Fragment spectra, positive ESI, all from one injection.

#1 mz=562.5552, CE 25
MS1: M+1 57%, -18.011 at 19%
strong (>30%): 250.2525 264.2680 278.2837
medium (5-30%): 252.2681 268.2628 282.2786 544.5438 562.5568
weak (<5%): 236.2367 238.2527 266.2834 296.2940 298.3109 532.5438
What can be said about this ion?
Level 3: Cer 37:1;O2 | C37H73NO3 | [M+H-H2O]+. Retention time: 12.5 min.
Assigned peaks: 250.2525 = C17H32N+; 252.2681 = C17H34N+; 264.2680 = C18H34N+; 268.2628 = C17H34NO+; 278.2837 = C19H36N+; 282.2786 = C18H36NO+; 562.5568 = precursor

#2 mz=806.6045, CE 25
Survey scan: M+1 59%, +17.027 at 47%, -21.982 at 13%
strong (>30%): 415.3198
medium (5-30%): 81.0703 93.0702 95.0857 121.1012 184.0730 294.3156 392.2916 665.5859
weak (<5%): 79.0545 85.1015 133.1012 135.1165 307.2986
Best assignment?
Ion formula C47H85NO7P+; adduct and structure open. Likely class: Glycerophospholipids. (p = 0.99). Retention time: 12.5 min.
Assigned peaks: 81.0703 = C6H9+; 93.0702 = C7H9+; 95.0857 = C7H11+; 121.1012 = C9H13+; 184.0730 = C5H15NO4P+; 294.3156 = C20H40N+; 392.2916 = C20H43NO4P+; 415.3198 = C27H43O3+

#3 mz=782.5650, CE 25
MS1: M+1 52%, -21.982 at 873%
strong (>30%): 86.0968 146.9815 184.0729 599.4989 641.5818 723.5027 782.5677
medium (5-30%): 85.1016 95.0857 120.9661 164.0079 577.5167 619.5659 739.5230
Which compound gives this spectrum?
Lipid PC 34:1 (C42H82NO8P, [M+Na]+); chains and positions are not fixed. (p = 0.93). Retention time: 12.5 min.
Assigned peaks: 85.1016 = C6H13+; 86.0968 = C5H12N+; 95.0857 = C7H11+; 146.9815 = C2H5NaO4P+; 164.0079 = C2H8NNaO4P+; 577.5167 = C35H70NaO4+; 782.5677 = precursor

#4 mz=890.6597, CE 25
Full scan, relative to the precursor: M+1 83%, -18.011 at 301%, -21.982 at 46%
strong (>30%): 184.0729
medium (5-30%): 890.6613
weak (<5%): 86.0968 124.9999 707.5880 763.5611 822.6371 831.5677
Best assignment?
phosphatidylcholine; PC 44:6; C52H92NO8P; [M+H]+. Retention time: 12.5 min.
Assigned peaks: 86.0968 = C5H12N+; 184.0729 = C5H15NO4P+; 890.6613 = precursor

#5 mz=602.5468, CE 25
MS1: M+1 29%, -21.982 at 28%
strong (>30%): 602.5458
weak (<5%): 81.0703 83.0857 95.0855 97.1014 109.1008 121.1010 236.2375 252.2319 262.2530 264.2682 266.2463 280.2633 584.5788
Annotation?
Lipid Cer 37:1;O2 (C37H73NO3, [M+Na]+); chains and positions are not fixed. This ion alone may not settle the call. (p = 0.92). Retention time: 12.5 min.
Assigned peaks: 81.0703 = C6H9+; 83.0857 = C6H11+; 95.0855 = C7H11+; 97.1014 = C7H13+; 109.1008 = C8H13+; 121.1010 = C9H13+; 236.2375 = C16H30N+; 252.2319 = C16H30NO+; 262.2530 = C18H32N+; 264.2682 = C18H34N+; 266.2463 = C15H33NNaO+; 280.2633 = C18H34NO+; 602.5458 = precursor

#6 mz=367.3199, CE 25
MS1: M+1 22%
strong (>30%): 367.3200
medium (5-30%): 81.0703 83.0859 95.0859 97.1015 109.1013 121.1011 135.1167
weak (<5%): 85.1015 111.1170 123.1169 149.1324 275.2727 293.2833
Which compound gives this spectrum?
Ion formula C23H43O3+; adduct and structure open. Likely class: Glycerolipids. (p = 1.00). Retention time: 12.5 min.
Assigned peaks: 81.0703 = C6H9+; 83.0859 = C6H11+; 85.1015 = C6H13+; 95.0859 = C7H11+; 97.1015 = C7H13+; 109.1013 = C8H13+; 111.1170 = C8H15+; 121.1011 = C9H13+; 123.1169 = C9H15+; 135.1167 = C10H15+; 149.1324 = C11H17+; 275.2727 = C20H35+ (loss of C3H8O3); 293.2833 = C20H37O+ (loss of C3H6O2); 367.3200 = precursor

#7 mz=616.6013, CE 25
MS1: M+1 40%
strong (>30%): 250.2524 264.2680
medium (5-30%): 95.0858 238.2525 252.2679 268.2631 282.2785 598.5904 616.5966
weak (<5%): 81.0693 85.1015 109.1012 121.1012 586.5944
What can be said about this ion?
Lipid: Cer 41:2;O2 (C41H79NO3, [M+H-H2O]+). Retention time: 12.5 min.
Assigned peaks: 81.0693 = C6H9+; 95.0858 = C7H11+; 238.2525 = C16H32N+; 250.2524 = C17H32N+; 252.2679 = C17H34N+; 264.2680 = C18H34N+; 268.2631 = C17H34NO+; 282.2785 = C18H36NO+; 616.5966 = precursor

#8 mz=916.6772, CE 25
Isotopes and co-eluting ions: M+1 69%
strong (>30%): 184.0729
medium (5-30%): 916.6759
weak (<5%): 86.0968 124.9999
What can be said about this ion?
C54H95NO8P+; most likely C54H94NO8P as [M+H]+. No structure assigned. Likely class: Glycerophospholipids. (p = 0.98). Retention time: 12.5 min.
Assigned peaks: 184.0729 = C5H15NO4P+; 916.6759 = precursor

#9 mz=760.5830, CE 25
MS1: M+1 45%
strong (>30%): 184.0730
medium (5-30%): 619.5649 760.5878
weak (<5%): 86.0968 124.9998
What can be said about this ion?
Ion formula C42H83NO8P+; adduct and structure open. Likely class: Glycerophospholipids. (p = 1.00). Retention time: 12.5 min.
Assigned peaks: 184.0730 = C5H15NO4P+; 619.5649 = C40H75O4+ (loss of C2H8NO4P); 760.5878 = precursor

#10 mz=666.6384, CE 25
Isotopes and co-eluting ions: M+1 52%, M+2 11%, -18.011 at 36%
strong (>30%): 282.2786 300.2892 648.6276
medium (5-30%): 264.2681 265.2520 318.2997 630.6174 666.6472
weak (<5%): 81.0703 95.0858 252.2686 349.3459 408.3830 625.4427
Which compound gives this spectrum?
C42H84NO4+; most likely C42H83NO4 as [M+H]+. No structure assigned. Likely class: Sphingolipids. (p = 1.00). Retention time: 12.6 min.
Assigned peaks: 264.2681 = C18H34N+; 265.2520 = C18H33O+; 282.2786 = C18H36NO+; 300.2892 = C18H38NO2+; 318.2997 = C18H40NO3+; 630.6174 = C42H80NO2+ (loss of 2 H2O); 648.6276 = C42H82NO3+ (loss of H2O); 666.6472 = precursor

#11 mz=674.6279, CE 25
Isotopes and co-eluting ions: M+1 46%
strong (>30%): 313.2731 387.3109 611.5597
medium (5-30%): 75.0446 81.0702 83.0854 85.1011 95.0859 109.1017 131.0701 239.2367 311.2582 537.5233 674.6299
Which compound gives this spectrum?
Ion C40H84NO6+; neutral C40H80O6, RDBE 1; structure open. Retention time: 12.6 min.
Assigned peaks: 75.0446 = C3H7O2+; 81.0702 = C6H9+; 83.0854 = C6H11+; 85.1011 = C6H13+; 95.0859 = C7H11+; 109.1017 = C8H13+; 131.0701 = C6H11O3+; 239.2367 = C16H31O+; 311.2582 = C19H35O3+; 313.2731 = C19H37O3+; 611.5597 = C38H75O5+ (loss of C2H9NO); 674.6299 = precursor

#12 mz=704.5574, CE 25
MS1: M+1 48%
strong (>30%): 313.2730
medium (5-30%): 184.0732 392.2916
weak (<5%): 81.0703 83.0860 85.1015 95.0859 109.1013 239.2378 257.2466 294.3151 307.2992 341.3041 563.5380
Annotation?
Lipid PE O-34:1 (C39H78NO7P, [M+H]+), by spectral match. Belongs to ether phosphatidylethanolamine. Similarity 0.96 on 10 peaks. Retention time: 12.6 min.
Assigned peaks: 95.0859 = C7H11+; 109.1013 = C8H13+; 184.0732 = C5H15NO4P+; 239.2378 = C16H31O+; 294.3151 = C20H40N+; 313.2730 = C19H37O3+; 392.2916 = C20H43NO4P+

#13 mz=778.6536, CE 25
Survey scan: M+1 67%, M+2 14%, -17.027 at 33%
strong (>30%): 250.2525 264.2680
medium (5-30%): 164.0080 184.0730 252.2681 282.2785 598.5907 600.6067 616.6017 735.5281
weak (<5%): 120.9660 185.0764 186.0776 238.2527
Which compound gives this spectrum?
C47H88NO7+; most likely C47H89NO8 as [M+H-H2O]+. No structure assigned. Likely class: Sphingolipids. (p = 0.97). Retention time: 12.6 min.
Assigned peaks: 184.0730 = C9H12O4+•; 238.2527 = C16H32N+; 250.2525 = C17H32N+; 252.2681 = C17H34N+; 264.2680 = C18H34N+; 282.2785 = C18H36NO+; 600.6067 = C41H78NO+ (loss of C6H10O6); 616.6017 = C41H78NO2+ (loss of C6H10O5)

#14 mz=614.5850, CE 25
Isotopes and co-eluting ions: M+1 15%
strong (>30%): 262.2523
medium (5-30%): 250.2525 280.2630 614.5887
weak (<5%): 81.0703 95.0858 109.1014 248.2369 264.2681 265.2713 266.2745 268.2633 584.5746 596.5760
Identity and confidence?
C41H76NO2+ fits the precursor and fragments; [M+H]+ of C41H75NO2. Structure not assigned. Retention time: 12.6 min.
Assigned peaks: 250.2525 = C17H32N+; 262.2523 = C18H32N+; 280.2630 = C18H34NO+; 596.5760 = C41H74NO+ (loss of H2O); 614.5887 = precursor

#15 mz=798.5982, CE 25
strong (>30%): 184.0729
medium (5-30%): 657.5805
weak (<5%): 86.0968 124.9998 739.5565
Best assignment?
Ion formula C45H85NO8P+; adduct and structure open. Likely class: Glycerophospholipids. (p = 1.00). Retention time: 12.6 min.
Assigned peaks: 184.0729 = C5H15NO4P+; 657.5805 = C43H77O4+ (loss of C2H8NO4P)

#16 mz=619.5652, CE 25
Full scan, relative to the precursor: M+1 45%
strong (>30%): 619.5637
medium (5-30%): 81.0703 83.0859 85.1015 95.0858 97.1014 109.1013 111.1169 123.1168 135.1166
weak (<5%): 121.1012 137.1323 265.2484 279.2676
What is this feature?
C40H75O4+; most likely C40H76O5 as [M+H-H2O]+. No structure assigned. Likely class: Glycerolipids. (p = 0.92). Retention time: 12.6 min.
Assigned peaks: 81.0703 = C6H9+; 83.0859 = C6H11+; 85.1015 = C6H13+; 95.0858 = C7H11+; 97.1014 = C7H13+; 109.1013 = C8H13+; 111.1169 = C8H15+; 121.1012 = C9H13+; 123.1168 = C9H15+; 135.1166 = C10H15+; 137.1323 = C10H17+; 279.2676 = C19H35O+; 619.5637 = precursor

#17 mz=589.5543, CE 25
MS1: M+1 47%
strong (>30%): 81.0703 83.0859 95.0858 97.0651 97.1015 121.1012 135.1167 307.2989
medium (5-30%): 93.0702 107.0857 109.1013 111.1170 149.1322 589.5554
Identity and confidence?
Ion formula C39H73O3+; adduct and structure open. (p = 0.99). Retention time: 12.6 min.
Assigned peaks: 81.0703 = C6H9+; 83.0859 = C6H11+; 93.0702 = C7H9+; 95.0858 = C7H11+; 97.0651 = C6H9O+; 97.1015 = C7H13+; 107.0857 = C8H11+; 109.1013 = C8H13+; 111.1170 = C8H15+; 121.1012 = C9H13+; 135.1167 = C10H15+; 149.1322 = C11H17+; 307.2989 = C21H39O+; 589.5554 = precursor

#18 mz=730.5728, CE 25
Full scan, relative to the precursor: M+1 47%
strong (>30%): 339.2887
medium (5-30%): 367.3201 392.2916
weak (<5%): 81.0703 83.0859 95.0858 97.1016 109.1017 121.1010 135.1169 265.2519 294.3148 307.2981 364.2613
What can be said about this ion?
Ion formula C41H81NO7P+; adduct and structure open. Likely class: Glycerophospholipids. (p = 1.00). Retention time: 12.6 min.
Assigned peaks: 294.3148 = C20H40N+; 339.2887 = C21H39O3+; 367.3201 = C23H43O3+; 392.2916 = C20H43NO4P+

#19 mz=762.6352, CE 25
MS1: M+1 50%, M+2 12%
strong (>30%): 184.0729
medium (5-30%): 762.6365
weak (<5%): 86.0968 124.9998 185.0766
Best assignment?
Ion formula C43H89NO7P+; adduct and structure open. (p = 0.97). Retention time: 12.6 min.
Assigned peaks: 184.0729 = C5H15NO4P+; 762.6365 = precursor

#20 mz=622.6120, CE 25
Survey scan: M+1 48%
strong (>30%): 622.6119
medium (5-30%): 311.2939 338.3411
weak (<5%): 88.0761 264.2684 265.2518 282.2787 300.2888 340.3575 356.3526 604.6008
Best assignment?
Ion formula C40H80NO3+; adduct and structure open. Likely class: Fatty Acyls. (p = 1.00). Retention time: 12.6 min.
Assigned peaks: 88.0761 = C4H10NO+; 264.2684 = C18H34N+; 282.2787 = C18H36NO+; 311.2939 = C20H39O2+; 338.3411 = C22H44NO+; 340.3575 = C22H46NO+; 356.3526 = C22H46NO2+; 622.6119 = precursor

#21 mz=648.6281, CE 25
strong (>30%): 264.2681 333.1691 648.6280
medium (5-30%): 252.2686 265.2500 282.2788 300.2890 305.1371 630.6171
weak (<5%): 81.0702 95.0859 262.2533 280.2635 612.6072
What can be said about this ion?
Lipid Cer 42:2;O2 (C42H81NO3, [M+H]+); chains and positions are not fixed. (p = 0.91). Retention time: 12.6 min.
Assigned peaks: 252.2686 = C17H34N+; 264.2681 = C18H34N+; 282.2788 = C18H36NO+; 300.2890 = C18H38NO2+; 612.6072 = C42H78NO+ (loss of 2 H2O); 630.6171 = C42H80NO2+ (loss of H2O); 648.6280 = precursor

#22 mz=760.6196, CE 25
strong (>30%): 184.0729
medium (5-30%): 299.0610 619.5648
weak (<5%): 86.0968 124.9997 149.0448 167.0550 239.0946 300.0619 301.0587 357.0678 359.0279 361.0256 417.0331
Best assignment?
C43H87NO7P+; most likely C43H86NO7P as [M+H]+. No structure assigned. Likely class: Glycerophospholipids. (p = 0.96). Retention time: 12.6 min.
Assigned peaks: 184.0729 = C5H15NO4P+; 619.5648 = C40H75O4+ (loss of C3H12NO3P)

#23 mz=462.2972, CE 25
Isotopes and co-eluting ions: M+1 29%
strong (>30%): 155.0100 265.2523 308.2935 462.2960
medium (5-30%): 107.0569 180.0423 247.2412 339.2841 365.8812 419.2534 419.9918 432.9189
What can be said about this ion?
No confident match or formula. Retention time: 12.6 min.

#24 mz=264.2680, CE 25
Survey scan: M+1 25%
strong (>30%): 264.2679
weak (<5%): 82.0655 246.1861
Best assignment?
Ion formula C18H34N+; adduct and structure open. Possibly formed in the source. (p = 0.98). Retention time: 12.6 min.
Assigned peaks: 82.0655 = C5H8N+ (loss of C13H26); 264.2679 = precursor

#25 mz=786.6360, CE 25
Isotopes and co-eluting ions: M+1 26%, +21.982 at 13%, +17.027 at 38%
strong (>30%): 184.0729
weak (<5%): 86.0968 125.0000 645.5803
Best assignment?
C45H89NO7P+; most likely C45H88NO7P as [M+H]+. No structure assigned. Likely class: Glycerophospholipids. (p = 0.91). Retention time: 12.6 min.
Assigned peaks: 184.0729 = C5H15NO4P+

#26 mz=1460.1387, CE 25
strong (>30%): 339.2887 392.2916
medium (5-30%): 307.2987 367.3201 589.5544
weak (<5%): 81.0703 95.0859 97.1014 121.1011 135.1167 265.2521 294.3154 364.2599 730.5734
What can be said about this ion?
Lipid PE O-36:2 (C41H80NO7P, [2M+H]+); chains and positions are not fixed. This ion alone may not settle the call. (p = 0.92). Retention time: 12.6 min.
Assigned peaks: 339.2887 = C21H39O3+; 367.3201 = C23H43O3+; 392.2916 = C20H43NO4P+

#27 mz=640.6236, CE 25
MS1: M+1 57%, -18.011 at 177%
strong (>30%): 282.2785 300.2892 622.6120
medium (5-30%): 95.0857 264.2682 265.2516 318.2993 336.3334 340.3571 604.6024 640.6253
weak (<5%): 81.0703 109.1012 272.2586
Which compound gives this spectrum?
C40H82NO4+; most likely C40H81NO4 as [M+H]+. No structure assigned. Likely class: Sphingolipids. (p = 0.97). Retention time: 12.6 min.
Assigned peaks: 81.0703 = C6H9+; 95.0857 = C7H11+; 109.1012 = C8H13+; 264.2682 = C18H34N+; 272.2586 = C16H34NO2+; 282.2785 = C18H36NO+; 300.2892 = C18H38NO2+; 340.3571 = C22H46NO+; 604.6024 = C40H78NO2+ (loss of 2 H2O); 622.6120 = C40H80NO3+ (loss of H2O); 640.6253 = precursor

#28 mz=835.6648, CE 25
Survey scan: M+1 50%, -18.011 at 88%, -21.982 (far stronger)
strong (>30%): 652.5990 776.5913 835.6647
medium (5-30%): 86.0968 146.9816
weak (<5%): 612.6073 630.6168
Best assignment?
Lipid SM 42:2;O2 (C47H93N2O6P, [M+Na]+); chains and positions are not fixed. (p = 0.96). Retention time: 12.6 min.
Assigned peaks: 86.0968 = C5H12N+; 146.9816 = C2H5NaO4P+; 652.5990 = C42H79NNaO2+ (loss of C5H14NO4P); 776.5913 = C44H84NNaO6P+ (loss of C3H9N); 835.6647 = precursor

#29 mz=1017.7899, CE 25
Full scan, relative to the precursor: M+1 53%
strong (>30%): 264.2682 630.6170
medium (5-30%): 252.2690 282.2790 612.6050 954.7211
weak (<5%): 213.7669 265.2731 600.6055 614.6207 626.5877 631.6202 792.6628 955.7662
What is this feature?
Lipid Hex2Cer 44:2;O2 (C56H105NO13, [M+NH4]+); chains and positions are not fixed. (p = 0.99). Retention time: 12.7 min.
Assigned peaks: 252.2690 = C17H34N+; 264.2682 = C18H34N+; 282.2790 = C18H36NO+; 630.6170 = C42H80NO2+

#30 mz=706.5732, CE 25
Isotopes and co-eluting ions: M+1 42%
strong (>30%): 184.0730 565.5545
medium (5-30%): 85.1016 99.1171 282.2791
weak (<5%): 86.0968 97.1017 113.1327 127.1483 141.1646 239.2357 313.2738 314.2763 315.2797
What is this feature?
Ion formula C39H81NO7P+; adduct and structure open. Likely class: Glycerophospholipids. (p = 0.99). Retention time: 12.7 min.
Assigned peaks: 85.1016 = C6H13+; 99.1171 = C7H15+; 184.0730 = C5H15NO4P+; 282.2791 = C18H36NO+; 565.5545 = C37H73O3+ (loss of C2H8NO4P)

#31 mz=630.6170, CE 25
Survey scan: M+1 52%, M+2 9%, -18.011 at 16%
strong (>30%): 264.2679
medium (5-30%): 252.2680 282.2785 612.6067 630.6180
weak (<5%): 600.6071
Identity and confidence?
Ion formula C42H80NO2+; adduct and structure open. Likely class: Sphingolipids. (p = 1.00). Retention time: 12.7 min.
Assigned peaks: 252.2680 = C17H34N+; 264.2679 = C18H34N+; 282.2785 = C18H36NO+; 612.6067 = C42H78NO+ (loss of H2O); 630.6180 = precursor

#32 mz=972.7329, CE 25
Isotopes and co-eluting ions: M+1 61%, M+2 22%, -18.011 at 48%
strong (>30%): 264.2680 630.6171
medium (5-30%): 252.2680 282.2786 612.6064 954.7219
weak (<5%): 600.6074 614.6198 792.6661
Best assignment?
C54H102NO13+; most likely C54H101NO13 as [M+H]+. No structure assigned. Likely class: Sphingolipids. (p = 0.97). Retention time: 12.7 min.
Assigned peaks: 252.2680 = C17H34N+; 264.2680 = C18H34N+; 282.2786 = C18H36NO+; 630.6171 = C42H80NO2+; 954.7219 = C54H100NO12+ (loss of H2O)

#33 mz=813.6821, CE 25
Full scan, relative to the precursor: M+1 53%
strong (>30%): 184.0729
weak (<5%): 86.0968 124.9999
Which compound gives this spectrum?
C47H94N2O6P+; most likely C47H93N2O6P as [M+H]+. No structure assigned. Likely class: Sphingolipids. (p = 0.99). Retention time: 12.7 min.
Assigned peaks: 184.0729 = C5H15NO4P+

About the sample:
Source: Homo sapiens
Mass spectrometer: ABI Sciex 6600 TripleTOF
Sample: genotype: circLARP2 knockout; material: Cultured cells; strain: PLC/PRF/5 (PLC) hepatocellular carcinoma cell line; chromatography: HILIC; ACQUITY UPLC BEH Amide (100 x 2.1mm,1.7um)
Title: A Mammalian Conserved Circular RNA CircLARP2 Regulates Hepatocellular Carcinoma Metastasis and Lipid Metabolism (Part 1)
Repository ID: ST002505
